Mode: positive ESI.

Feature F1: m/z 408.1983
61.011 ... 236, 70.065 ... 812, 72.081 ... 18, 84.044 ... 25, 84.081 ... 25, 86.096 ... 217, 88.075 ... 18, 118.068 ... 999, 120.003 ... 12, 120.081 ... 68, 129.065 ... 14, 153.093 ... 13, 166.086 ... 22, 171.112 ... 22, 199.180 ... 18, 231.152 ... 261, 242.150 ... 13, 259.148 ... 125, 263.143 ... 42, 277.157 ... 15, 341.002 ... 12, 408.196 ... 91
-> Likely formula C17H33N3O4S2 ([M+H]+, ion C17H34N3O4S2+). Eluted at 4.1 min.
Possible structures for C17H33N3O4S2 [M+H]+ (probability): CCC(C)C(NC(=O)C(CCSC)NC)C(=O)NC(CCSC)C(=O)O (in silico), p=0.13 | CNC(CCSC)C(=O)NC(CC(C)C)C(=O)NC(CCSC)C(=O)O (in silico), p=0.03 | something else, p=0.84
Peak formulas, by exact mass: 408.196 C17H34N3O4S2+ precursor | 263.143 C11H23N2O3S+ | 259.148 C12H23N2O2S+ | 231.152 C11H23N2OS+ | 120.081 C8H10N+ | 118.068 C5H12NS+ | 86.096 C5H12N+ | 70.065 C4H8N+ | 61.011 C2H5S+

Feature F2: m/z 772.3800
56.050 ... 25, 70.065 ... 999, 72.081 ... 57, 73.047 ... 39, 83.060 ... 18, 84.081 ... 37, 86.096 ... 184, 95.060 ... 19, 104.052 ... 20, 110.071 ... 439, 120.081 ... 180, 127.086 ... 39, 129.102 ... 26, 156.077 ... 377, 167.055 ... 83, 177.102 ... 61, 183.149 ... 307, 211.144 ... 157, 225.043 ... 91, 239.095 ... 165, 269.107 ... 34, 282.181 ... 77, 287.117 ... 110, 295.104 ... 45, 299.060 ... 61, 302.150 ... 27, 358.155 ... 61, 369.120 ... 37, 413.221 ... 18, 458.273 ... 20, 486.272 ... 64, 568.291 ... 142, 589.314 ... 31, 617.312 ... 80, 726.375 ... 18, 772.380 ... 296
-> Likely formula C36H53N9O8S ([M+H]+, ion C36H54N9O8S+). Eluted at 4.1 min.
Peak formulas, by exact mass: 772.380 C36H54N9O8S+ precursor | 295.104 C12H15N4O5+ | 282.181 C14H24N3O3+ | 239.095 C9H19O5S+ | 225.043 C7H13O6S+ | 183.149 C10H19N2O+ | 177.102 C10H13N2O+ | 156.077 C6H10N3O2+ | 120.081 C8H10N+ | 110.071 C5H8N3+ | 86.096 C5H12N+ | 72.081 C4H10N+ | 70.065 C4H8N+

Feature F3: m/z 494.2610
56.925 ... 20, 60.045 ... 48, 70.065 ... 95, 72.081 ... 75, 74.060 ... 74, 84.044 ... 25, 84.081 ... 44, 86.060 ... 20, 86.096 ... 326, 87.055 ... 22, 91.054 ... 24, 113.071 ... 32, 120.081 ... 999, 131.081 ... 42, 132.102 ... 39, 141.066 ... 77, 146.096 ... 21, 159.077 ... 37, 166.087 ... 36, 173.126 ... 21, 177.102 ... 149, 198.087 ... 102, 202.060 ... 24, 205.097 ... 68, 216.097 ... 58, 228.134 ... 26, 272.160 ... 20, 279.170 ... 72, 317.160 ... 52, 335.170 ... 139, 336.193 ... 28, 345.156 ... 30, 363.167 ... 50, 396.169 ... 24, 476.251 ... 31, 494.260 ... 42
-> Likely formula C23H35N5O7 ([M+H]+, ion C23H36N5O7+). Eluted at 4.2 min.
Peak formulas, by exact mass: 494.260 C23H36N5O7+ precursor | 363.167 C17H23N4O5+ | 335.170 C16H23N4O4+ | 279.170 C15H23N2O3+ | 216.097 C8H14N3O4+ | 205.097 C11H13N2O2+ | 198.087 C8H12N3O3+ | 177.102 C10H13N2O+ | 141.066 C6H9N2O2+ | 131.081 C5H11N2O2+ | 120.081 C8H10N+ | 86.096 C5H12N+ | 84.081 C5H10N+ | 74.060 C3H8NO+ | 72.081 C4H10N+ | 70.065 C4H8N+ | 60.045 C2H6NO+

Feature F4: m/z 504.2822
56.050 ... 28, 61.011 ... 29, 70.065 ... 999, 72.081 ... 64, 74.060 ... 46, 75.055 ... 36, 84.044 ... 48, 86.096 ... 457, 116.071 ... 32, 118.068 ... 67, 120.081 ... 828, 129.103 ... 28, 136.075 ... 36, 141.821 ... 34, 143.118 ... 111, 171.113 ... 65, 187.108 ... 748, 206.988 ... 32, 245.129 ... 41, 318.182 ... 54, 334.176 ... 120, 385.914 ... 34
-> Likely formula C25H37N5O6 ([M+H]+, ion C25H38N5O6+). Likely class: Polypeptides. Eluted at 4.3 min.
Possible structures for C25H37N5O6 [M+H]+ (probability): CCC(C)C(NC(=O)CN)C(=O)NC(Cc1ccccc1)C(=O)N1CCCC1C(=O)NC(C)C(=O)O (in silico), p=0.18 | something else, p=0.82
Peak formulas, by exact mass: 334.176 C17H24N3O4+ | 318.182 C17H24N3O3+ | 245.129 C14H17N2O2+ | 187.108 C8H15N2O3+ | 171.113 C8H15N2O2+ | 143.118 C7H15N2O+ | 120.081 C8H10N+ | 86.096 C5H12N+ | 84.044 C4H6NO+ | 74.060 C3H8NO+ | 72.081 C4H10N+ | 70.065 C4H8N+

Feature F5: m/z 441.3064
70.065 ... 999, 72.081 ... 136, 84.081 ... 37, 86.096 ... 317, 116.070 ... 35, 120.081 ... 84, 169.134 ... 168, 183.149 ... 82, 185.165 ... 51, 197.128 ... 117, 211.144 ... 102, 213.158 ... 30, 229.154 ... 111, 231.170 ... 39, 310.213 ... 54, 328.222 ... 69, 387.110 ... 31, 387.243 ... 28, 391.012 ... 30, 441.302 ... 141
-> Level 3: related to the [M+H]+ ion of diprotin A, CCC(C)C(N)C(=O)N1CCCC1C(=O)NC(C(=O)O)C(C)CC, with +C5H9NO (+99.0684 Da). (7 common, 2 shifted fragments) Ion C22H41N4O5+, neutral C22H40N4O5. The scaffold is a hypothesis. Eluted at 4.4 min.
Peak formulas, by exact mass: 441.302 C22H41N4O5+ precursor | 328.222 C16H30N3O4+ | 310.213 C16H28N3O3+ | 231.170 C11H23N2O3+ | 229.154 C11H21N2O3+ | 211.144 C11H19N2O2+ | 197.128 C10H17N2O2+ | 185.165 C10H21N2O+ | 183.149 C10H19N2O+ | 169.134 C9H17N2O+ | 116.070 C5H10NO2+ | 86.096 C5H12N+ | 84.081 C5H10N+ | 72.081 C4H10N+ | 70.065 C4H8N+

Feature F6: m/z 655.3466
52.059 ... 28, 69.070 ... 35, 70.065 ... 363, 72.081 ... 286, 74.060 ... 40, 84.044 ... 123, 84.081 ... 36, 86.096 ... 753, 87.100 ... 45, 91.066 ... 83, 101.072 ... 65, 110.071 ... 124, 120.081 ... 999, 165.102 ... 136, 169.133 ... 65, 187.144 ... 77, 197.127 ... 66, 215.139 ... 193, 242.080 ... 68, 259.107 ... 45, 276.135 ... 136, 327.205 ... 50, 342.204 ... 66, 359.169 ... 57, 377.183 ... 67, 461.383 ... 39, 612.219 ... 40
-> Likely formula C33H46N6O8 ([M+H]+, ion C33H47N6O8+). Eluted at 4.6 min.
Peak formulas, by exact mass: 377.183 C18H25N4O5+ | 359.169 C17H27O8+ | 276.135 C14H18N3O3+ | 259.107 C14H15N2O3+ | 215.139 C10H19N2O3+ | 187.144 C9H19N2O2+ | 169.133 C9H17N2O+ | 165.102 C9H13N2O+ | 120.081 C8H10N+ | 110.071 C5H8N3+ | 101.072 C4H9N2O+ | 86.096 C5H12N+ | 84.044 C4H6NO+ | 74.060 C3H8NO+ | 72.081 C4H10N+ | 70.065 C4H8N+

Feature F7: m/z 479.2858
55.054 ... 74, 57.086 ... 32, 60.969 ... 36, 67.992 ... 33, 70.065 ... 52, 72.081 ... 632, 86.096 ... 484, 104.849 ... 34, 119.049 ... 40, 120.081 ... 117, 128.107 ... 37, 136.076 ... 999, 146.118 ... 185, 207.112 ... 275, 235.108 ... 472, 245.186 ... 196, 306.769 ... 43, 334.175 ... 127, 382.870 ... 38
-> Likely formula C24H38N4O6 ([M+H]+, ion C24H39N4O6+). Likely class: Polypeptides. Eluted at 4.6 min.
Peak formulas, by exact mass: 334.175 C17H24N3O4+ | 245.186 C12H25N2O3+ | 235.108 C12H15N2O3+ | 207.112 C11H15N2O2+ | 146.118 C7H16NO2+ | 136.076 C8H10NO+ | 120.081 C8H10N+ | 86.096 C5H12N+ | 72.081 C4H10N+ | 70.065 C4H8N+ | 55.054 C4H7+

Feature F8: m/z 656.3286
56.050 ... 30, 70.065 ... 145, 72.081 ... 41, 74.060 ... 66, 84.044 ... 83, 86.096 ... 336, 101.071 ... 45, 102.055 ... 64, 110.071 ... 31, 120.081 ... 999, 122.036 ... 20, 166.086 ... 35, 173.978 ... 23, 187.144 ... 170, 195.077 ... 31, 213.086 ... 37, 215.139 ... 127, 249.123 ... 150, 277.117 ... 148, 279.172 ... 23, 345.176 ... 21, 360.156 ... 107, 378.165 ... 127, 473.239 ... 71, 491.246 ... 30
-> Likely formula C33H45N5O9 ([M+H]+, ion C33H46N5O9+). Likely class: Carboxylic acids and derivatives. Eluted at 4.7 min.
Possible structures for C33H45N5O9 [M+H]+ (probability): CCC(C)C(NC(=O)C(NC(=O)C(CCC(=O)O)NC(=O)C(N)Cc1ccccc1)C(C)O)C(=O)NC(Cc1ccccc1)C(=O)O (in silico), p=0.07 | CC(C)CC(NC(=O)C(NC(=O)C(CCC(=O)O)NC(=O)C(N)Cc1ccccc1)C(C)O)C(=O)NC(Cc1ccccc1)C(=O)O (in silico), p=0.06 | something else, p=0.87
Peak formulas, by exact mass: 473.239 C24H33N4O6+ | 378.165 C18H24N3O6+ | 360.156 C18H22N3O5+ | 277.117 C14H17N2O4+ | 249.123 C13H17N2O3+ | 215.139 C10H19N2O3+ | 187.144 C9H19N2O2+ | 120.081 C8H10N+ | 102.055 C4H8NO2+ | 101.071 C4H9N2O+ | 86.096 C5H12N+ | 84.044 C4H6NO+ | 74.060 C3H8NO+ | 72.081 C4H10N+ | 70.065 C4H8N+

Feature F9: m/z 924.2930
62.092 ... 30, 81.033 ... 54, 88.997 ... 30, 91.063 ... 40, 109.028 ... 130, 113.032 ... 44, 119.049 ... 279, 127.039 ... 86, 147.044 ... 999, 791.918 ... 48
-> Likely formula C45H46O20 ([M+NH4]+, ion C45H50NO20+). Likely class: Carboxylic acids and derivatives. Eluted at 5.7 min.
Possible structures for C45H46O20 [M+NH4]+ (probability): CC(=O)OCC1OC(OC2(COC(=O)C=Cc3ccc(O)cc3)OC(COC(=O)C=Cc3ccc(O)cc3)C(O)C2OC(=O)C=Cc2ccc(O)cc2)C(OC(C)=O)C(O)C1OC(C)=O (in silico), p=0.20 | something else, p=0.80
Peak formulas, by exact mass: 147.044 C9H7O2+ | 127.039 C6H7O3+ | 119.049 C8H7O+ | 109.028 C6H5O2+ | 81.033 C5H5O+

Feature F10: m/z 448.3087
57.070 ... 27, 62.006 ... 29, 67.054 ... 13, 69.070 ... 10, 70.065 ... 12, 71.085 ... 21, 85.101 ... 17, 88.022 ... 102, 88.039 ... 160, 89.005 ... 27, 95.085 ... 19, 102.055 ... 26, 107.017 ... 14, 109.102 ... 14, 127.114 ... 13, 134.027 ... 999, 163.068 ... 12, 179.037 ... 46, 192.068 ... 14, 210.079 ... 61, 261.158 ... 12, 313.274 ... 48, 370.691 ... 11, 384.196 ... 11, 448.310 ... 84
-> Best ion formula, uncertain: C23H46NO5S+. Likely class: Carboxylic acids and derivatives. Eluted at 7.6 min.
Peak formulas, by exact mass: 448.310 C23H46NO5S+ precursor | 313.274 C19H37O3+ | 210.079 C7H16NO4S+ | 179.037 C6H11O4S+ | 134.027 C4H8NO2S+ | 88.039 C3H6NO2+ | 88.022 C3H6NS+

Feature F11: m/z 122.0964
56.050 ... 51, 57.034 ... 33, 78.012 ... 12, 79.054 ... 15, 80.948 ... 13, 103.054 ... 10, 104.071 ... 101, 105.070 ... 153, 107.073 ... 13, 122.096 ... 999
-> The ion is C8H12N+. Eluted at 8.9 min.
Possible structures for C8H11N [M+H]+ (probability): Phenethylamine, NCCc1ccccc1, p=0.50 | something else, p=0.50
Peak formulas, by exact mass: 122.096 C8H12N+ precursor | 105.070 C8H9+ | 79.054 C6H7+ | 56.050 C3H6N+

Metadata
Sample origin: Mus musculus
Mass spectrometer: Q Exactive
Genotype: heterozygous Baat knockout
Extract: 70% methanol
Material: feces
Title: BAAT knockout mouse metabolome
